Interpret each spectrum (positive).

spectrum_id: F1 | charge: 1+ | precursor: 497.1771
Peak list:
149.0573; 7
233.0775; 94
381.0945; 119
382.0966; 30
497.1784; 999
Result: Likely formula C25H30O9 ([M+Na]+, ion C25H30NaO9+). tR 4.9 min.
Fragment ions: 149.0573: C7H10NaO2+; 233.0775: C11H14NaO4+; 381.0945: C19H18NaO7+ loss of C6H12O2; 497.1784: precursor

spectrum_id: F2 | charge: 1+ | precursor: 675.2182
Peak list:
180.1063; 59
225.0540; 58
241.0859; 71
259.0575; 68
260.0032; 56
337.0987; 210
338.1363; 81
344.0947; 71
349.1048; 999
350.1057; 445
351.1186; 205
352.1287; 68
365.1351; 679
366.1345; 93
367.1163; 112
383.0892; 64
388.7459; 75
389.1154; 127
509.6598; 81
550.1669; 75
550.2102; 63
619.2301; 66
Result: Ion formula C38H36NaO10+; adduct and structure open. Another ion of the same compound would help confirm this. tR 3.3 min.
Fragment ions: 225.0540: C14H9O3+; 241.0859: C15H13O3+; 259.0575: C12H12NaO5+; 351.1186: C19H20NaO5+; 365.1351: C20H22NaO5+

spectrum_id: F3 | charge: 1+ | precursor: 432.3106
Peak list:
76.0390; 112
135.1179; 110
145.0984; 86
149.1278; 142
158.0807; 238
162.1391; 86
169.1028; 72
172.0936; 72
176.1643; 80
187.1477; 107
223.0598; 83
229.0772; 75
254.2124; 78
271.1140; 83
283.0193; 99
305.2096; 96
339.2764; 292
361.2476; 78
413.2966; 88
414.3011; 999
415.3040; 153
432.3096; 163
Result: Ion formula C26H42NO4+; adduct and structure open. tR 4.6 min.
Fragment ions: 76.0390: C2H6NO2+; 158.0807: C7H12NO3+; 176.1643: C9H22NO2+; 187.1477: C14H19+; 254.2124: C15H28NO2+ loss of C11H14O2; 305.2096: C19H29O3+ loss of C7H13NO; 414.3011: C26H40NO3+ loss of H2O; 432.3096: precursor

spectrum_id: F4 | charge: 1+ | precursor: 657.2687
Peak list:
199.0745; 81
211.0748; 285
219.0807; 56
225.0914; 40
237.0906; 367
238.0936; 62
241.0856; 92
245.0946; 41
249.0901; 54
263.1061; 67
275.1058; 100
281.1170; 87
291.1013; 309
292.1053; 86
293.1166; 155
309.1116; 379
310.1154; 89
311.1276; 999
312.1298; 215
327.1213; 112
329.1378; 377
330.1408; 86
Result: Ion formula C38H41O10+; adduct and structure open. tR 2.9 min.
Fragment ions: 199.0745: C13H11O2+; 211.0748: C14H11O2+; 219.0807: C16H11O+; 225.0914: C15H13O2+; 237.0906: C16H13O2+; 241.0856: C15H13O3+; 245.0946: C18H13O+; 249.0901: C17H13O2+; 263.1061: C18H15O2+; 275.1058: C19H15O2+; 281.1170: C18H17O3+; 291.1013: C19H15O3+; 293.1166: C19H17O3+; 309.1116: C19H17O4+; 311.1276: C19H19O4+; 327.1213: C19H19O5+; 329.1378: C19H21O5+

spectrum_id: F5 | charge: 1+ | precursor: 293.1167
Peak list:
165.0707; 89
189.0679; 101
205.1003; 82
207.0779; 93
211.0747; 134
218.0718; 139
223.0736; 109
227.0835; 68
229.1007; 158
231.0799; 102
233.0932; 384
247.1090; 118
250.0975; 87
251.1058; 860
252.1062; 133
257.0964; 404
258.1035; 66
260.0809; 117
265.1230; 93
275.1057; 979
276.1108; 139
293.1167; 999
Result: Ion formula C19H17O3+; adduct and structure open. tR 3.0 min.
Fragment ions: 205.1003: C16H13+ loss of C3H4O3; 211.0747: C14H11O2+ loss of C5H6O; 218.0718: C16H10O+•; 229.1007: C18H13+ loss of CH2O2 + H2O; 231.0799: C17H11O+ loss of C2H6O2; 251.1058: C17H15O2+ loss of C2H2O; 257.0964: C19H13O+ loss of 2 H2O; 265.1230: C18H17O2+ loss of CO; 275.1057: C19H15O2+ loss of H2O; 293.1167: precursor
Chance of each structure for C19H16O3 [M+H]+: O=C1C=CC=Cc2ccc(O)c(c2)-c2cc(ccc2O)CC1 (in silico): 13%; O=C1C=CC=CCc2ccc(O)c(c2)-c2cc(ccc2O)C1 (in silico): 4%; not listed: 83%

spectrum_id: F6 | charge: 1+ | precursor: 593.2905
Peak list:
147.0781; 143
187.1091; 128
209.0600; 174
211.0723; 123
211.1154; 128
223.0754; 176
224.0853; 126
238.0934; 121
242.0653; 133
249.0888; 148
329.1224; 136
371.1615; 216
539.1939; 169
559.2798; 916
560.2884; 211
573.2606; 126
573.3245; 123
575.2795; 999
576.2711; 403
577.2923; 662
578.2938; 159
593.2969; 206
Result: Formula C29H34F2N10O2 ([M+H]+), rings plus double bonds: 17. No structure assigned. tR 5.7 min.
Fragment ions: 187.1091: C6H12FN6+; 224.0853: C10H10F2N4+•; 329.1224: C12H13N10O2+; 559.2798: C29H34FN9O2+•; 560.2884: C29H35FN9O2+ loss of FN; 575.2795: C29H33F2N10O+ loss of H2O; 593.2969: precursor

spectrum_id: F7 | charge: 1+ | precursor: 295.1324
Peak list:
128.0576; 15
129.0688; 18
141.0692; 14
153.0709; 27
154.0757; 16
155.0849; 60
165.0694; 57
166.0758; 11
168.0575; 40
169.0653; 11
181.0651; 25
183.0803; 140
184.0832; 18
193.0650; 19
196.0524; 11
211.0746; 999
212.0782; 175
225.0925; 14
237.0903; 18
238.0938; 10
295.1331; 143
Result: Ion formula probably C19H19O3+. tR 4.4 min.
Fragment ions: 155.0849: C12H11+ loss of C7H8O3; 165.0694: C13H9+ loss of C6H10O3; 183.0803: C13H11O+ loss of C6H8O2; 211.0746: C14H11O2+ loss of C5H8O; 295.1331: precursor

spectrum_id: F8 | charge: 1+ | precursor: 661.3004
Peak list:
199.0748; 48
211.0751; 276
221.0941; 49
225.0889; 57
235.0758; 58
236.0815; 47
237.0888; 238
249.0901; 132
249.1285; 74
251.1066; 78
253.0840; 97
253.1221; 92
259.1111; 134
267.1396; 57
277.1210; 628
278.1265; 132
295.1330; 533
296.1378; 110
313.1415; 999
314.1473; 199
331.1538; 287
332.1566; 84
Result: Ion formula C38H45O10+; adduct and structure open. tR 2.8 min.
Fragment ions: 199.0748: C13H11O2+; 211.0751: C14H11O2+; 235.0758: C16H11O2+; 249.0901: C17H13O2+; 249.1285: C18H17O+; 251.1066: C17H15O2+; 253.1221: C17H17O2+; 259.1111: C19H15O+; 277.1210: C19H17O2+; 295.1330: C19H19O3+; 313.1415: C19H21O4+; 331.1538: C19H23O5+

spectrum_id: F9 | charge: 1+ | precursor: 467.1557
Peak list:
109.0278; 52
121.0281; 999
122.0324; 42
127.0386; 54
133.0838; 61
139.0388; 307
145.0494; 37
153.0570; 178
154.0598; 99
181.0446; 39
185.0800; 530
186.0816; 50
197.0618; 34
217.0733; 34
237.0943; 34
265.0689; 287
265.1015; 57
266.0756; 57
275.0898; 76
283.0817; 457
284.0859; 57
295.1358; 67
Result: Ion formula C22H27O11+; adduct and structure open. tR 3.2 min.
Fragment ions: 109.0278: C6H5O2+; 121.0281: C7H5O2+; 127.0386: C6H7O3+; 139.0388: C7H7O3+; 185.0800: C9H13O4+; 265.0689: C13H13O6+; 275.0898: C15H15O5+ loss of C7H12O6; 283.0817: C13H15O7+ loss of C9H12O4

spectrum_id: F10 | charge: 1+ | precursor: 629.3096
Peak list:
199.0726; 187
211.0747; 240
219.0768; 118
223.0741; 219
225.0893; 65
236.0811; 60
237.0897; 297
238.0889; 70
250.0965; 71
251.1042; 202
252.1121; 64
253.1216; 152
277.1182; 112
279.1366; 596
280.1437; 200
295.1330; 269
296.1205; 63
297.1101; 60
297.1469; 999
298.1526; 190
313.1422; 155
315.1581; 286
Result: Ion formula C38H45O8+; adduct and structure open. tR 3.7 min.
Fragment ions: 211.0747: C14H11O2+; 223.0741: C15H11O2+; 237.0897: C16H13O2+; 253.1216: C17H17O2+; 279.1366: C19H19O2+; 295.1330: C19H19O3+; 297.1101: C18H17O4+; 297.1469: C19H21O3+; 313.1422: C19H21O4+; 315.1581: C19H23O4+

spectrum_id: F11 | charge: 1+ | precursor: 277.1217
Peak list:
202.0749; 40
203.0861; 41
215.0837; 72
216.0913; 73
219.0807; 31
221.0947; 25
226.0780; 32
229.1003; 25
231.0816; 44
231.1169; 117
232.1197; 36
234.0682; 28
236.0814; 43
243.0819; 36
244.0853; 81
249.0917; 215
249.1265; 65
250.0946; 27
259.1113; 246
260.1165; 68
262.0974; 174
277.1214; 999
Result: Ion formula C19H17O2+; adduct and structure open. tR 3.5 min.
Fragment ions: 203.0861: C16H11+ loss of C3H6O2; 219.0807: C16H11O+ loss of C3H6O; 221.0947: C16H13O+ loss of C3H4O; 226.0780: C18H10+•; 229.1003: C18H13+ loss of CH4O2; 231.1169: C18H15+ loss of CH2O2; 234.0682: C16H10O2+•; 249.0917: C17H13O2+ loss of C2H4; 249.1265: C18H17O+ loss of CO; 259.1113: C19H15O+ loss of H2O; 262.0974: C18H14O2+•; 277.1214: precursor
Chance of each structure for C19H18O3 [M+H-H2O]+: CC12c3ccc4c(c3C(=O)c3occ(c31)CCC2O)CCC4: 6%; O=C1C=CCCc2ccc(O)c(c2)-c2cc(ccc2O)CC1: 4%; not listed: 90%

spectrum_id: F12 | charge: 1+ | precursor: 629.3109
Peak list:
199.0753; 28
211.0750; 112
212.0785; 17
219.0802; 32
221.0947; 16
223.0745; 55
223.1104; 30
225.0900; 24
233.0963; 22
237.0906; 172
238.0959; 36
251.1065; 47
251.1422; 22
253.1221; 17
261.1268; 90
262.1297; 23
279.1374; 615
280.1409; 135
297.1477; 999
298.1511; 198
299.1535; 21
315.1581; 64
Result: Ion formula C38H45O8+; adduct and structure open. tR 3.1 min.
Fragment ions: 211.0750: C14H11O2+; 223.0745: C15H11O2+; 237.0906: C16H13O2+; 251.1065: C17H15O2+; 261.1268: C19H17O+; 279.1374: C19H19O2+; 297.1477: C19H21O3+; 315.1581: C19H23O4+

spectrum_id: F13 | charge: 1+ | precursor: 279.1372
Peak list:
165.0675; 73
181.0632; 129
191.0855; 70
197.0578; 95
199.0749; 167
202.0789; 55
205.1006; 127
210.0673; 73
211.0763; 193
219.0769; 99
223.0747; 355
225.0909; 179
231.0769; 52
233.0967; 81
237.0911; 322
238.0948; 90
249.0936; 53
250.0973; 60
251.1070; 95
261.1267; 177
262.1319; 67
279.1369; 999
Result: Ion formula C19H19O2+; adduct and structure open. tR 3.7 min.
Fragment ions: 191.0855: C15H11+ loss of C4H8O2; 199.0749: C13H11O2+ loss of C6H8; 205.1006: C16H13+ loss of C3H6O2; 210.0673: C14H10O2+•; 211.0763: C14H11O2+ loss of C5H8; 223.0747: C15H11O2+ loss of C4H8; 225.0909: C15H13O2+ loss of C4H6; 233.0967: C17H13O+ loss of C2H6O; 237.0911: C16H13O2+ loss of C3H6; 250.0973: C17H14O2+•; 251.1070: C17H15O2+ loss of C2H4; 261.1267: C19H17O+ loss of H2O; 279.1369: precursor

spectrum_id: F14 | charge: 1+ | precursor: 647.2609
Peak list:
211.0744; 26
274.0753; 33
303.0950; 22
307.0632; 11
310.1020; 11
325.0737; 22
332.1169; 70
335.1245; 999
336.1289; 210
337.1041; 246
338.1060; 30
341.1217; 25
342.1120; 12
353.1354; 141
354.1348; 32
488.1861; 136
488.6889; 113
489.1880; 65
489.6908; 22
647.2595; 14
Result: Ion formula C38H40NaO8+; adduct and structure open. tR 3.6 min.
Fragment ions: 335.1245: C19H20NaO4+; 337.1041: C18H18NaO5+; 353.1354: C19H22NaO5+; 647.2595: precursor

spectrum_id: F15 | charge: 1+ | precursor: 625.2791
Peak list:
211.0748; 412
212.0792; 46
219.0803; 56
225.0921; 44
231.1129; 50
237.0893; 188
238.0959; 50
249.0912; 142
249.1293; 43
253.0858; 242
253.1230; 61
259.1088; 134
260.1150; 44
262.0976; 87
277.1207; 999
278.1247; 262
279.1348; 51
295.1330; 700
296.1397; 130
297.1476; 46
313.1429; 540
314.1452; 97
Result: Ion formula C38H41O8+; adduct and structure open. tR 3.6 min.
Fragment ions: 211.0748: C14H11O2+; 219.0803: C16H11O+; 237.0893: C16H13O2+; 249.0912: C17H13O2+; 253.0858: C16H13O3+; 253.1230: C17H17O2+; 277.1207: C19H17O2+; 295.1330: C19H19O3+; 296.1397: C19H20O3+•; 297.1476: C19H21O3+; 313.1429: C19H21O4+

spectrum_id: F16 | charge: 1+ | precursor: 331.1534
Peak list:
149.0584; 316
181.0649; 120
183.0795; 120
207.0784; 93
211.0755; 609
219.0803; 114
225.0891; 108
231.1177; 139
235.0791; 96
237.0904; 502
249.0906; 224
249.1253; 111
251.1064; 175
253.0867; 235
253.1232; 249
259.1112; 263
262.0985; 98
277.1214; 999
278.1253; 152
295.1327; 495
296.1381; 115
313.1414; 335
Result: Ion formula C19H23O5+; adduct and structure open. tR 2.8 min.
Fragment ions: 181.0649: C13H9O+ loss of C6H14O4; 183.0795: C13H11O+ loss of C6H12O4; 211.0755: C14H11O2+ loss of C5H12O3; 219.0803: C16H11O+ loss of C3H12O4; 231.1177: C18H15+ loss of CH8O5; 237.0904: C16H13O2+ loss of C3H10O3; 249.0906: C17H13O2+ loss of C2H10O3; 251.1064: C17H15O2+ loss of C2H8O3; 253.0867: C16H13O3+ loss of C3H10O2; 253.1232: C17H17O2+ loss of C2H6O3; 259.1112: C19H15O+ loss of H8O4; 277.1214: C19H17O2+ loss of 3 H2O; 295.1327: C19H19O3+ loss of 2 H2O; 313.1414: C19H21O4+ loss of H2O

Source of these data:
Organism or sample type: Homo sapiens
Mass spectrometer: maXis
Material: feces
Dataset: Danone fermentation study
Accession: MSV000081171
